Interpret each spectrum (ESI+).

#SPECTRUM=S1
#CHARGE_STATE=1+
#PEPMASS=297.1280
120.0812 / 100 [C8H10N+],
86.0967 / 12 [C5H12N+],
150.0587 / 11 [C5H12NO2S+],
297.1287 / 9 [precursor],
121.0845 / 8,
70.0656 / 6 [C4H8N+],
84.0810 / 6 [C5H10N+],
91.8888 / 6,
87.0442 / 5 [C4H7O2+],
81.0338 / 5 [C5H5O+]
H-Phe-Met-OH, CSCCC(NC(=O)C(N)Cc1ccccc1)C(=O)O or a close isomer (C14H20N2O3S, [M+H]+). Class: Carboxylic acids and derivatives. (p = 0.90). Eluted at 2.3 min.
Possible structures for C14H20N2O3S [M+H]+ (probability): 0.90 H-Phe-Met-OH, CSCCC(NC(=O)C(N)Cc1ccccc1)C(=O)O; 0.10 not listed

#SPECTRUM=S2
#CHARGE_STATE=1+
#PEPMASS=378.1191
163.0392 / 100 [C9H7O3+],
283.0603 / 99 [C16H11O5+ loss of C2H9NO3],
325.0709 / 90 [C18H13O6+ loss of 2 H2O + NH3],
137.0238 / 69 [C7H5O3+],
233.0447 / 68 [C12H9O5+],
86.0966 / 58,
114.0917 / 38,
70.0655 / 36,
259.1655 / 31,
72.0811 / 29
Ion formula C18H20NO8+; adduct and structure open. (p = 0.99). Eluted at 2.3 min.

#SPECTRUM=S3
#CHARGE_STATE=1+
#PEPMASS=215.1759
145.1340 / 100 [C7H17N2O+ loss of C4H6O],
86.0966 / 44 [C5H12N+],
128.1074 / 44 [C7H14NO+ loss of C4H9NO],
215.1757 / 25 [precursor],
156.1386 / 11 [C9H18NO+ loss of C2H5NO],
173.1653 / 10 [C9H21N2O+ loss of C2H2O],
146.1370 / 6,
169.0863 / 5,
72.0812 / 4 [C4H10N+],
168.0661 / 4
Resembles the [M+H]+ spectrum of a known compound (CCC(=O)NCCCCCNC(C)=O, m/z 201.1598); the precursor differs by +CH2. 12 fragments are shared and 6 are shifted. That gives C11H22N2O2 ([M+H]+). Reads as one more CH2 (methylated form or homolog). Eluted at 2.3 min.

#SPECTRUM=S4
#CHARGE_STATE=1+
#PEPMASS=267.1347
120.0811 / 100 [C8H10N+],
180.1024 / 87 [C10H14NO2+ loss of C3H5NO2],
148.1125 / 49 [C10H14N+],
175.0394 / 37 [C10H7O3+ loss of C3H12N2O],
84.0810 / 33 [C5H10N+],
267.1336 / 31 [precursor],
192.1027 / 28 [C11H14NO2+ loss of C2H5NO2],
207.1132 / 27 [C11H15N2O2+ loss of C2H4O2],
204.1388 / 26,
250.1074 / 24 [C13H16NO4+ loss of NH3]
Ion C13H19N2O4+, likely [M+H]+ of C13H18N2O4; structure open. (p = 0.76). Eluted at 2.3 min.

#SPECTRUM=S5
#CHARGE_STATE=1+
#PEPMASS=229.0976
229.0974 / 100 [precursor],
158.0966 / 72 [C11H12N+ loss of C2HNO2],
183.0922 / 72 [C12H11N2+ loss of CH2O2],
188.0711 / 24 [C11H10NO2+ loss of C2H3N],
214.0867 / 20,
130.0656 / 12 [C9H8N+ loss of C4H5NO2],
168.0810 / 12 [C12H10N+ loss of CH3NO2],
146.0604 / 12 [C9H8NO+ loss of C4H5NO],
184.0956 / 10,
144.0811 / 6 [C10H10N+ loss of C3H3NO2]
Ion formula C13H13N2O2+; adduct and structure open. (p = 1.00). Eluted at 2.3 min.

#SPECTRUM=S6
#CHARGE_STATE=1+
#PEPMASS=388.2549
89.0599 / 100 [C4H9O2+],
133.0864 / 66 [C6H13O3+],
86.0967 / 20,
371.2282 / 20 [C16H35O9+ loss of NH3],
177.1126 / 16 [C8H17O4+],
84.0810 / 11,
70.0655 / 10,
72.0811 / 9,
129.1026 / 9,
87.0443 / 7 [C4H7O2+]
Ion formula C16H38NO9+; adduct and structure open. Class: Organooxygen compounds. (p = 0.99). Eluted at 2.4 min.

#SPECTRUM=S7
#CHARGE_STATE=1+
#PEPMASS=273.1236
255.1130 / 100 [C15H15N2O2+ loss of H2O],
209.1078 / 39 [C14H13N2+ loss of CH2O2 + H2O],
273.1224 / 36 [precursor],
86.0966 / 26 [C5H12N+],
256.1164 / 17,
210.1115 / 9,
70.0656 / 9 [C4H8N+],
81.0339 / 7 [C5H5O+],
84.0810 / 6 [C5H10N+],
125.0967 / 5 [C8H13O+]
Ion C15H17N2O3+, likely [M+H]+ of C15H16N2O3; structure open. Class: Carboxylic acids and derivatives. (p = 0.77). Eluted at 2.4 min.

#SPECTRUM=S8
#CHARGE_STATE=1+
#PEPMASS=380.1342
72.0812 / 100,
191.0709 / 85 [C11H11O3+],
211.0608 / 84 [C10H11O5+],
149.0601 / 70 [C9H9O2+],
217.0500 / 66 [C12H9O4+],
120.0811 / 60,
86.0966 / 60,
181.0500 / 46 [C9H9O4+],
235.1082 / 45,
84.0810 / 42
Ion formula C18H22NO8+; adduct and structure open. (p = 0.99). Eluted at 2.5 min.

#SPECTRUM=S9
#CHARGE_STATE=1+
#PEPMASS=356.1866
356.1860 / 100 [precursor],
72.0811 / 46 [C4H10N+],
58.0657 / 22 [C3H8N+],
70.0655 / 10 [C4H8N+],
86.0967 / 7 [C5H12N+],
311.1277 / 5 [C19H19O4+ loss of C2H7N],
280.1094 / 5 [C18H16O3+•],
226.9944 / 5,
98.0966 / 4 [C6H12N+],
84.0810 / 4 [C5H10N+]
Ion formula C21H26NO4+; adduct and structure open. (p = 0.97). Eluted at 2.5 min.

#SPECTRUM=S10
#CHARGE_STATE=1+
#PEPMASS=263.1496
163.1119 / 100 [C11H15O+],
121.1015 / 85 [C9H13+],
181.1228 / 83 [C11H17O2+ loss of CH6O4],
227.1281 / 64 [C12H19O4+ loss of 2 H2O],
191.1072 / 50 [C12H15O2+ loss of H8O4],
209.1178 / 42 [C12H17O3+ loss of 3 H2O],
107.0858 / 39 [C8H11+],
93.0700 / 23 [C7H9+],
145.1016 / 20 [C11H13+],
169.0861 / 19 [C9H13O3+ loss of C3H10O3]
Ion C12H23O6+, likely [M+H]+ of C12H22O6; structure open. (p = 0.99). Eluted at 2.6 min.

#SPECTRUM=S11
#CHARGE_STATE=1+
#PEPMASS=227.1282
121.1015 / 100 [C9H13+],
100.1123 / 42,
163.1120 / 25 [C11H15O+ loss of CH2O2 + H2O],
191.1072 / 23 [C12H15O2+ loss of 2 H2O],
133.1016 / 20 [C10H13+ loss of C2H6O4],
151.1121 / 14 [C10H15O+ loss of C2H4O3],
181.1228 / 14 [C11H17O2+ loss of CH2O2],
227.1279 / 11 [precursor],
209.1652 / 10,
122.1049 / 9
Ion formula C12H19O4+; adduct and structure open. (p = 1.00) Co-elutes with S10, which gives this ion as a fragment: possibly formed in the source. Eluted at 2.6 min.

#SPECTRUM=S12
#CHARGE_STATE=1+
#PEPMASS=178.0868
132.0812 / 100 [C9H10N+ loss of CH2O2],
178.0867 / 18 [precursor],
133.0845 / 11,
88.0217 / 4,
73.0288 / 4,
133.1014 / 3,
119.0860 / 3,
133.0652 / 2,
160.0756 / 2,
119.0496 / 2
Ion formula C10H12NO2+; adduct and structure open. (p = 1.00). Eluted at 2.7 min.

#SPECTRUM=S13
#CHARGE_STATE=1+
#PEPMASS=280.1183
123.0444 / 100 [C7H7O2+],
86.0966 / 60 [C5H12N+],
120.0811 / 60 [C8H10N+],
191.0708 / 51 [C11H11O3+ loss of C3H7NO2],
239.0005 / 35,
257.0109 / 24,
262.1072 / 21 [C14H16NO4+ loss of H2O],
149.0238 / 15 [C8H5O3+],
220.9898 / 14,
72.0448 / 14 [C3H6NO+]
Ion formula C14H18NO5+; adduct and structure open. (p = 0.97). Eluted at 2.7 min.

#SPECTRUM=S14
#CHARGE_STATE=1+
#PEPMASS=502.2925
236.1284 / 100 [C13H18NO3+],
137.0602 / 31 [C8H9O2+],
502.2918 / 27 [precursor],
86.0966 / 17 [C5H12N+],
237.1320 / 13,
110.0714 / 13 [C5H8N3+],
72.0811 / 12 [C4H10N+],
70.0655 / 11 [C4H8N+],
84.0809 / 10 [C5H10N+],
179.0705 / 10 [C10H11O3+]
Ion formula C27H40N3O6+; adduct and structure open. Class: Phenols. (p = 1.00). Eluted at 2.7 min.

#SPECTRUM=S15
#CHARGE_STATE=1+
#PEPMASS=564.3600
89.0599 / 100 [C4H9O2+],
133.0864 / 54 [C6H13O3+],
86.0966 / 37,
84.0810 / 27,
70.0655 / 27,
87.0442 / 15 [C4H7O2+],
116.0708 / 14,
177.1122 / 12 [C8H17O4+],
72.0811 / 12,
257.0904 / 11 [C11H15NO6+•]
Ion formula C24H54NO13+; adduct and structure open. Class: Organooxygen compounds. (p = 1.00). Eluted at 2.8 min.

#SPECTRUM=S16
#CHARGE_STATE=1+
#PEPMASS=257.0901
257.0900 / 100 [precursor],
116.0709 / 15 [C5H10NO2+],
240.1595 / 9,
70.0655 / 4 [C4H8N+],
239.1490 / 2,
124.0762 / 1 [C7H10NO+],
212.1285 / 1,
55.0547 / 1 [C4H7+],
194.1549 / 1,
89.0599 / 1
Ion formula C12H14N2NaO3+; adduct and structure open. This ion alone may not settle the call. (p = 0.94). Eluted at 2.8 min.

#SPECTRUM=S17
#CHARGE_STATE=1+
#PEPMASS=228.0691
145.0321 / 100 [C6H9O2S+ loss of C4H5NO],
100.1122 / 91,
182.0639 / 57 [C9H12NOS+ loss of CH2O2],
73.0110 / 27 [C3H5S+],
209.1653 / 18,
55.0184 / 16 [C3H3O+],
99.0265 / 14 [C5H7S+],
228.0676 / 14 [precursor],
86.0965 / 13,
124.0760 / 13 [C7H10NO+]
Ion formula probably C10H14NO3S+. (p = 0.74). Eluted at 2.8 min.
Possible structures for C10H13NO3S [M+H]+ (probability): 0.11 C=CCSCC(NC(=O)C#CC)C(=O)O (in silico); 0.89 not listed

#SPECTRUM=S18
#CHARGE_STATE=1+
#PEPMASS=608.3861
89.0598 / 100 [C4H9O2+],
133.0863 / 65 [C6H13O3+],
86.0966 / 21,
87.0443 / 17 [C4H7O2+],
70.0655 / 16,
120.0810 / 12,
177.1125 / 11 [C8H17O4+],
72.0811 / 10,
91.8895 / 9,
136.0763 / 7
Ion formula C26H58NO14+; adduct and structure open. Class: Organooxygen compounds. (p = 1.00). Eluted at 2.8 min.

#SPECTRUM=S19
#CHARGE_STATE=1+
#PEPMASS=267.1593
145.1016 / 100 [C11H13+],
163.1118 / 80 [C11H15O+],
203.1435 / 76 [C14H19O+ loss of CH2O2 + H2O],
159.1170 / 74 [C12H15+],
115.0756 / 73 [C6H11O2+],
119.0858 / 69 [C9H11+],
221.1538 / 66 [C14H21O2+ loss of CH2O2],
231.1381 / 65 [C15H19O2+ loss of 2 H2O],
161.1326 / 56 [C12H17+],
107.0857 / 54 [C8H11+]
Ion formula C15H23O4+; adduct and structure open. (p = 1.00). Eluted at 2.8 min.

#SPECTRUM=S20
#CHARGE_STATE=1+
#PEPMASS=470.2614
101.0711 / 100 [C4H9N2O+],
183.1133 / 66 [C9H15N2O2+],
84.0446 / 57 [C4H6NO+],
339.1666 / 38 [C15H23N4O5+],
86.0966 / 34 [C5H12N+],
243.1343 / 34 [C11H19N2O4+],
242.1500 / 31 [C11H20N3O3+],
132.1022 / 23 [C6H14NO2+],
211.1082 / 22 [C10H15N2O3+],
197.1290 / 20 [C10H17N2O2+]
Ion C21H36N5O7+, likely [M+H]+ of C21H35N5O7; structure open. Class: Polypeptides. (p = 0.96). Eluted at 2.8 min.

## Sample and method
Species: Homo sapiens
Acquired on: Q Exactive
Study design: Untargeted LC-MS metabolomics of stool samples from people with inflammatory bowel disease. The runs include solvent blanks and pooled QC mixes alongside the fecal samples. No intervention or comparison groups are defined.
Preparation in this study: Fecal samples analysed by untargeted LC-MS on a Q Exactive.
Material: feces
Clinical group: inflammatory bowel disease
Data set: IBD Stool Samples Metabolomics
MassIVE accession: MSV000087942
